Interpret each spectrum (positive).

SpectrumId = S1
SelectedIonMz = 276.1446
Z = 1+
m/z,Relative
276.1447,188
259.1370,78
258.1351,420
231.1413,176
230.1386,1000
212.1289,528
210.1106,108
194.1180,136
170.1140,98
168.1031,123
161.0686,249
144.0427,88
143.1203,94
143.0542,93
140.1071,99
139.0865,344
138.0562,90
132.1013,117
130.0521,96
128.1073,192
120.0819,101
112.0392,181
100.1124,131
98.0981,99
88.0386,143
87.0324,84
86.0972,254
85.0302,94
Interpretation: Composition C12H22NO6+; not identified further. Class: Carboxylic acids and derivatives. RT = 0.4 min.
Ranked candidates for C12H23NO7 [M+H-H2O]+: CC(C)CC(NC(C=O)C(O)C(O)C(O)CO)C(=O)O 0.46; CC(C)CC(NCC(=O)C(O)C(O)C(O)CO)C(=O)O 0.06; something else 0.48
Peak assignments: 86.0972: C5H12N+; 88.0386: C3H6NO2+; 100.1124: C6H14N+; 112.0392: C5H6NO2+; 128.1073: C7H14NO+; 132.1013: C6H14NO2+; 140.1071: C8H14NO+; 144.0427: C9H6NO+; 194.1180: C11H16NO2+; 210.1106: C11H16NO3+; 230.1386: C11H20NO4+; 276.1447: C12H22NO6+ precursor

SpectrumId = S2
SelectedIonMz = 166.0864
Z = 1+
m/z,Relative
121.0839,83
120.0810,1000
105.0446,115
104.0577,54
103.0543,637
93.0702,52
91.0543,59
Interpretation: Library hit: Phenylalanine; C9H11NO2; [M+H]+; NC(Cc1ccccc1)C(=O)O. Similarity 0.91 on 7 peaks. RT = 0.5 min.
Peak assignments: 91.0543: C7H7+ benzyl/tropylium; 93.0702: C7H9+; 103.0543: C8H7+; 120.0810: C8H10N+ phenylalanine immonium

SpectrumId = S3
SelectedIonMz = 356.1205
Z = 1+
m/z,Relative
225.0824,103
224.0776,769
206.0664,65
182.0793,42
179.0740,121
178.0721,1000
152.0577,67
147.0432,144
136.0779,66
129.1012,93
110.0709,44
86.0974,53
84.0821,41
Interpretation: Ion C13H18N5O7+, likely [M+H]+ of C13H17N5O7; structure open. RT = 0.6 min.
Ranked candidates for C13H17N5O7 [M+H]+: CC(Nc1nc(O)c2ncn(C3OC(CO)C(O)C3O)c2n1)C(=O)O 0.15; something else 0.85
Peak assignments: 110.0709: C5H8N3+; 129.1012: C6H13N2O+; 147.0432: C9H7O2+; 178.0721: C7H8N5O+; 182.0793: C9H12NO3+; 224.0776: C8H10N5O3+

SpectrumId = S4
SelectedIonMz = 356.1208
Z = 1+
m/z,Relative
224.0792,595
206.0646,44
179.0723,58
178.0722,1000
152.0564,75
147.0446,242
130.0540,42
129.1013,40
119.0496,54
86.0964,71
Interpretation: Ion C13H18N5O7+, likely [M+H]+ of C13H17N5O7; structure open. RT = 0.7 min.
Ranked candidates for C13H17N5O7 [M+H]+: CC(Nc1nc(O)c2ncn(C3OC(CO)C(O)C3O)c2n1)C(=O)O 0.15; something else 0.85
Peak assignments: 86.0964: C5H12N+; 119.0496: C8H7O+; 129.1013: C6H13N2O+; 147.0446: C9H7O2+; 152.0564: C5H6N5O+; 178.0722: C7H8N5O+; 206.0646: C7H12NO6+

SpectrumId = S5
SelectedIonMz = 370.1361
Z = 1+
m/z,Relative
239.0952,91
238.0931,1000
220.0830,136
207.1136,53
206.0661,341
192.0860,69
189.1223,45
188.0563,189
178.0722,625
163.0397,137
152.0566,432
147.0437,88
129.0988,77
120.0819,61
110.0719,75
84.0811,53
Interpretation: Ion C14H20N5O7+, likely [M+H]+ of C14H19N5O7; structure open. Class: Purine nucleosides. RT = 0.7 min.
Ranked candidates for C14H19N5O7 [M+H]+: N2-(1-Methoxycarbonylethyl)guanosine, COC(=O)C(C)Nc1nc2c(ncn2C2OC(CO)C(O)C2O)c(=O)[nH]1 0.16; something else 0.84
Peak assignments: 84.0811: C5H10N+; 147.0437: C9H7O2+; 152.0566: C5H6N5O+; 178.0722: C7H8N5O+; 188.0563: C8H6N5O+; 189.1223: C8H17N2O3+; 220.0830: C9H10N5O2+; 238.0931: C9H12N5O3+

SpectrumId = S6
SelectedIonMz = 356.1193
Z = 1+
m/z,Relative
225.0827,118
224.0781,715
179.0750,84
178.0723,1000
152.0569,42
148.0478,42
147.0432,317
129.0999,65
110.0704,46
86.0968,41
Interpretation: Ion C13H18N5O7+, likely [M+H]+ of C13H17N5O7; structure open. RT = 0.7 min.
Ranked candidates for C13H17N5O7 [M+H]+: CC(Nc1nc(O)c2ncn(C3OC(CO)C(O)C3O)c2n1)C(=O)O 0.15; something else 0.85
Peak assignments: 86.0968: C5H12N+; 110.0704: C5H8N3+; 147.0432: C9H7O2+; 152.0569: C5H6N5O+; 178.0723: C7H8N5O+

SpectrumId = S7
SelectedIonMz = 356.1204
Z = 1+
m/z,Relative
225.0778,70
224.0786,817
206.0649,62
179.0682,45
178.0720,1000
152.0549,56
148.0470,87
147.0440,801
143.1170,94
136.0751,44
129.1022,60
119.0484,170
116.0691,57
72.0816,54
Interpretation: Ion C13H18N5O7+, likely [M+H]+ of C13H17N5O7; structure open. RT = 0.9 min.
Ranked candidates for C13H17N5O7 [M+H]+: CC(Nc1nc(O)c2ncn(C3OC(CO)C(O)C3O)c2n1)C(=O)O 0.15; something else 0.85
Peak assignments: 72.0816: C4H10N+; 119.0484: C8H7O+; 129.1022: C6H13N2O+; 136.0751: C8H10NO+; 143.1170: C7H15N2O+; 147.0440: C9H7O2+; 178.0720: C7H8N5O+; 225.0778: C12H9N4O+

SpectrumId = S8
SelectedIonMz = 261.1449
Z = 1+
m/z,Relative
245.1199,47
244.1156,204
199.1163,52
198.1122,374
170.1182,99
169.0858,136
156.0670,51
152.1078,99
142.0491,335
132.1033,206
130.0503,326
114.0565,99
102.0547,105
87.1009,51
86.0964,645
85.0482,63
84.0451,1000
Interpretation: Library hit: gamma-Glutamylleucine; C11H20N2O5; [M+H]+; C(C(C)C)C(NC(=O)CCC(N)C(=O)O)C(=O)O. A positional isomer or stereoisomer could give the same spectrum. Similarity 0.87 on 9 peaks. RT = 1.0 min.
Peak assignments: 84.0451: C4H6NO+; 86.0964: C5H12N+; 130.0503: C5H8NO3+; 142.0491: C6H8NO3+; 198.1122: C10H16NO3+; 244.1156: C11H18NO5+

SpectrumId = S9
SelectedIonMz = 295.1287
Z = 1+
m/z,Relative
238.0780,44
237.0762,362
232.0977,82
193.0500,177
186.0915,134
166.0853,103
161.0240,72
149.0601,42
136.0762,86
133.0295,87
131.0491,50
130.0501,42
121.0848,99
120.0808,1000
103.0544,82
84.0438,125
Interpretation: C14H18N2O5, [M+H]+: Glutamylphenylalanine or an isomer (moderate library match). NC(CCC(=O)NC(Cc1ccccc1)C(=O)O)C(=O)O. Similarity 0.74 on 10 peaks. RT = 1.4 min.
Peak assignments: 84.0438: C4H6NO+; 103.0544: C8H7+; 120.0808: C8H10N+; 130.0501: C5H8NO3+; 131.0491: C9H7O+; 149.0601: C9H9O2+; 166.0853: C9H12NO2+; 186.0915: C12H12NO+

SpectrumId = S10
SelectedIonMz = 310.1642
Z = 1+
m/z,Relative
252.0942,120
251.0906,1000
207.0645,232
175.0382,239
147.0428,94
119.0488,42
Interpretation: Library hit: Sinapine; C16H24NO5; [M]+; COc1cc(C=CC(=O)OCC[N+](C)(C)C)cc(OC)c1O. RT = 3.0 min.
Peak assignments: 119.0488: C8H7O+; 147.0428: C9H7O2+ coumaroyl acylium; 207.0645: C11H11O4+; 251.0906: C13H15O5+

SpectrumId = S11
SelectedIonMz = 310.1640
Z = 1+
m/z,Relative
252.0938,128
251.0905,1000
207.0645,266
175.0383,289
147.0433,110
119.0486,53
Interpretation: Sinapine, C16H24NO5, [M]+, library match (level 2). SMILES c1c(C=CC(=O)OCC[N+](C)(C)C)cc(OC)c(O)c1OC. RT = 3.0 min.
Peak assignments: 119.0486: C8H7O+; 147.0433: C9H7O2+ coumaroyl acylium; 207.0645: C11H11O4+; 251.0905: C13H15O5+

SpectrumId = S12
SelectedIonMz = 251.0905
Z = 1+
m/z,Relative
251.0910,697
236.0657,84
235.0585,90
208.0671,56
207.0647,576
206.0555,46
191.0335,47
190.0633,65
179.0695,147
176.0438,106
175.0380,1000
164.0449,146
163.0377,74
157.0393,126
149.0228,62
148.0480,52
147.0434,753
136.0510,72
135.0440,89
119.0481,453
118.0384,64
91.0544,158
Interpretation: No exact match. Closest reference: Sinapic acid, COc1cc(C=CC(=O)O)cc(OC)c1O ([M+H]+ 225.0757), shifted by +26.0157 (+C2H2). 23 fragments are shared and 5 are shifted. So [M+H]+ of C13H14O5. Likely change: C2H2 more (two carbons and a double bond). The scaffold is a hypothesis. May be an in-source fragment of S10. RT = 3.0 min.
Peak assignments: 119.0481: C8H7O+; 135.0440: C8H7O2+; 147.0434: C9H7O2+; 149.0228: C8H5O3+; 175.0380: C10H7O3+; 179.0695: C10H11O3+; 207.0647: C11H11O4+; 251.0910: C13H15O5+ precursor

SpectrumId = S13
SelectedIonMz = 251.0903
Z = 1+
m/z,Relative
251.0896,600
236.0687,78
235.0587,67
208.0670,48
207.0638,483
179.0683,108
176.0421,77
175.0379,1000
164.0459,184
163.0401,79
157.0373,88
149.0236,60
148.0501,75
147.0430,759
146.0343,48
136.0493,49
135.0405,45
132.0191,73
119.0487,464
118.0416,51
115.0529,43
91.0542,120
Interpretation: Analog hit: Sinapic acid | COc1cc(C=CC(=O)O)cc(OC)c1O | [M+H]+ | delta +26.0157 | +C2H2. (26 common, 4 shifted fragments) Ion C13H15O5+, neutral C13H14O5. Probably C2H2 more (two carbons and a double bond); the site is not known. The formula is firmer than the structure. May be an in-source fragment of S10. RT = 3.1 min.
Peak assignments: 115.0529: C9H7+; 119.0487: C8H7O+; 147.0430: C9H7O2+; 149.0236: C8H5O3+; 175.0379: C10H7O3+; 179.0683: C10H11O3+; 207.0638: C11H11O4+; 251.0896: C13H15O5+ precursor

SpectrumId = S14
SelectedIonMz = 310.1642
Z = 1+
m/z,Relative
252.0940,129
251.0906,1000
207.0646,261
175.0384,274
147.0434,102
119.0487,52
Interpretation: Sinapine, C16H24NO5, [M]+, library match (level 2). SMILES COc1cc(C=CC(=O)OCC[N+](C)(C)C)cc(OC)c1O No standard was run, so an isomer is possible. RT = 3.1 min.
Peak assignments: 119.0487: C8H7O+; 147.0434: C9H7O2+ coumaroyl acylium; 207.0646: C11H11O4+; 251.0906: C13H15O5+

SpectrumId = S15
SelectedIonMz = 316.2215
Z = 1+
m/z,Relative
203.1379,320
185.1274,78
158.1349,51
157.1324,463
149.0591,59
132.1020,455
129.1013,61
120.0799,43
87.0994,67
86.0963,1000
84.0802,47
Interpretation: Ion C15H30N3O4+, likely [M+H]+ of C15H29N3O4; structure open. RT = 3.5 min.
Ranked candidates for C15H29N3O4 [M+H]+: Leu-Ala-Leu, CC(C)CC(N)C(=O)NC(C)C(=O)NC(CC(C)C)C(=O)O 0.13; something else 0.87
Peak assignments: 84.0802: C5H10N+; 86.0963: C5H12N+; 120.0799: C8H10N+; 129.1013: C6H13N2O+; 132.1020: C6H14NO2+; 149.0591: C9H9O2+; 157.1324: C8H17N2O+; 185.1274: C9H17N2O2+; 203.1379: C9H19N2O3+

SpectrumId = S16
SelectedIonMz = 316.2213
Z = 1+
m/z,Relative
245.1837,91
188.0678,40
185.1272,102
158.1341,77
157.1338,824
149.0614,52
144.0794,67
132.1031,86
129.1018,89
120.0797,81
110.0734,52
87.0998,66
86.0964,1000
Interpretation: Ion C15H30N3O4+, likely [M+H]+ of C15H29N3O4; structure open. RT = 3.6 min.
Ranked candidates for C15H29N3O4 [M+H]+: Ala-Ile-Ile, CCC(C)C(NC(=O)C(NC(=O)C(C)N)C(C)CC)C(=O)O 0.08; Ala-Ile-Leu, CCC(C)C(NC(=O)C(C)N)C(=O)NC(CC(C)C)C(=O)O 0.06; Ala-Leu-Ile, CCC(C)C(NC(=O)C(CC(C)C)NC(=O)C(C)N)C(=O)O 0.05; Ala-Leu-Leu, CC(C)CC(NC(=O)C(CC(C)C)NC(=O)C(C)N)C(=O)O 0.03; something else 0.78
Peak assignments: 86.0964: C5H12N+; 120.0797: C8H10N+; 129.1018: C6H13N2O+; 144.0794: C10H10N+; 157.1338: C8H17N2O+; 185.1272: C9H17N2O2+; 245.1837: C12H25N2O3+

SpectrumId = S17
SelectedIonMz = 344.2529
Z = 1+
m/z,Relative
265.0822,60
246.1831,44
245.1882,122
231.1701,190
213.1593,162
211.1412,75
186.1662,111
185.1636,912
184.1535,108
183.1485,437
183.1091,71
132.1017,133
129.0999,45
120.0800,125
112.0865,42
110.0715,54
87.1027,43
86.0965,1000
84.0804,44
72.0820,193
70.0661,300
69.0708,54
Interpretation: Ion C17H34N3O4+, likely [M+H]+ of C17H33N3O4; structure open. RT = 3.7 min.
Peak assignments: 69.0708: C5H9+; 70.0661: C4H8N+; 84.0804: C5H10N+; 86.0965: C5H12N+; 110.0715: C5H8N3+; 112.0865: C5H10N3+; 120.0800: C8H10N+; 132.1017: C6H14NO2+; 183.1485: C10H19N2O+; 185.1636: C10H21N2O+; 213.1593: C11H21N2O2+; 231.1701: C11H23N2O3+; 246.1831: C16H24NO+

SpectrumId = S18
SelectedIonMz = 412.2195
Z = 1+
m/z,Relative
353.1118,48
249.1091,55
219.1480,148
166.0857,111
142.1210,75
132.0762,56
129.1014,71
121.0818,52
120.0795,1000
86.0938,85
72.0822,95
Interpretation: Ion C23H30N3O4+, likely [M+H]+ of C23H29N3O4; structure open. RT = 4.2 min.
Ranked candidates for C23H29N3O4 [M+H]+: Val-Phe-Phe, CC(C)C(N)C(=O)NC(Cc1ccccc1)C(=O)NC(Cc1ccccc1)C(=O)O 0.22; Phe-Val-Phe, CC(C)C(NC(=O)C(N)Cc1ccccc1)C(=O)NC(Cc1ccccc1)C(=O)O 0.07; something else 0.71
Peak assignments: 120.0795: C8H10N+; 129.1014: C6H13N2O+; 132.0762: C4H10N3O2+; 142.1210: C8H16NO+; 166.0857: C9H12NO2+; 219.1480: C13H19N2O+

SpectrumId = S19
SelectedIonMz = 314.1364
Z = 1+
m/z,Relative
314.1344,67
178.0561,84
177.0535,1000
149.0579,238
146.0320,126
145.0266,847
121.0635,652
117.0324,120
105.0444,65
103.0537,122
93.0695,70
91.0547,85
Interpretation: Neutral formula C18H19NO4 ([M+H]+); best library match feruloyltyramine, SMILES Oc1ccc(C=CC(=O)NCCc2ccc(O)cc2)cc1OC. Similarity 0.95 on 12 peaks. RT = 4.3 min.
Peak assignments: 91.0547: C7H7+ benzyl/tropylium; 93.0695: C7H9+; 103.0537: C8H7+; 117.0324: C8H5O+; 121.0635: C8H9O+; 145.0266: C9H5O2+; 149.0579: C9H9O2+; 177.0535: C10H9O3+ feruloyl acylium; 314.1344: C18H20NO4+ precursor

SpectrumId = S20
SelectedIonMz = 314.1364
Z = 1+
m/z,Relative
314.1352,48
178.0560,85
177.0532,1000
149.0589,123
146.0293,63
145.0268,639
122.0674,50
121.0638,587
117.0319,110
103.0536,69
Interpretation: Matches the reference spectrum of feruloyltyramine. Formula C18H19NO4, ion [M+H]+, structure COc1cc(C=CC(=O)NCCc2ccc(O)cc2)ccc1O. RT = 4.4 min.
Peak assignments: 103.0536: C8H7+; 117.0319: C8H5O+; 121.0638: C8H9O+; 145.0268: C9H5O2+; 149.0589: C9H9O2+; 177.0532: C10H9O3+ feruloyl acylium; 314.1352: C18H20NO4+ precursor

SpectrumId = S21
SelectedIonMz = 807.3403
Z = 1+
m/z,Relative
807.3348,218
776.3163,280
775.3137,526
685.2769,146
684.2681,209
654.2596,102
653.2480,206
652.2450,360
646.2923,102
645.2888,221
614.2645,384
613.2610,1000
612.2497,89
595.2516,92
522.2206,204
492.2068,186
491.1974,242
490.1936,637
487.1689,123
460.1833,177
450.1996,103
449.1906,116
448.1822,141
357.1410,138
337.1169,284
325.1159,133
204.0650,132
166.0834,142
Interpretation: Ion C41H51N4O13+, likely [M+H]+ of C41H50N4O13; structure open. Class: Tetrapyrroles and derivatives. RT = 4.6 min.
Ranked candidates for C41H50N4O13 [M+H]+: C=CC1=C(C)C(Cc2[nH]c(C3c4[nH]c(Cc5[nH]c(C=O)c(C)c5CCOC5OC(CO)C(O)C(O)C5O)c(C)c4C(=O)C3C(=O)OC)c(CCC(=O)O)c2C)NC1=O 0.50; something else 0.50
Peak assignments: 204.0650: C11H10NO3+; 325.1159: C18H17N2O4+; 450.1996: C25H28N3O5+; 460.1833: C26H26N3O5+; 487.1689: C24H27N2O9+; 522.2206: C28H32N3O7+; 645.2888: C35H41N4O8+; 652.2450: C33H38N3O11+; 654.2596: C33H40N3O11+; 684.2681: C34H42N3O12+; 775.3137: C40H47N4O12+; 807.3348: C41H51N4O13+ precursor

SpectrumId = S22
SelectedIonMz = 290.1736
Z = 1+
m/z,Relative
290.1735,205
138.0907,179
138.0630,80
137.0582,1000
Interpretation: Composition C17H24NO3+; not identified further. Class: Phenols. RT = 5.2 min.
Peak assignments: 137.0582: C8H9O2+; 138.0907: C8H12NO+; 290.1735: C17H24NO3+ precursor

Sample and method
Source given for the study: food fermentation metagenome
Acquired on: maXis
Preparation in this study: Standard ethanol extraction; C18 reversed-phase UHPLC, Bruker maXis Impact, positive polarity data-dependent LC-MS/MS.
Method: maXis Impact, C18 RP-UHPLC, positive mode LC-MS/MS
Extract: ethanol
Dose: 10 uL injection
Study: GFOP - Food - Plate4 fermented
Repository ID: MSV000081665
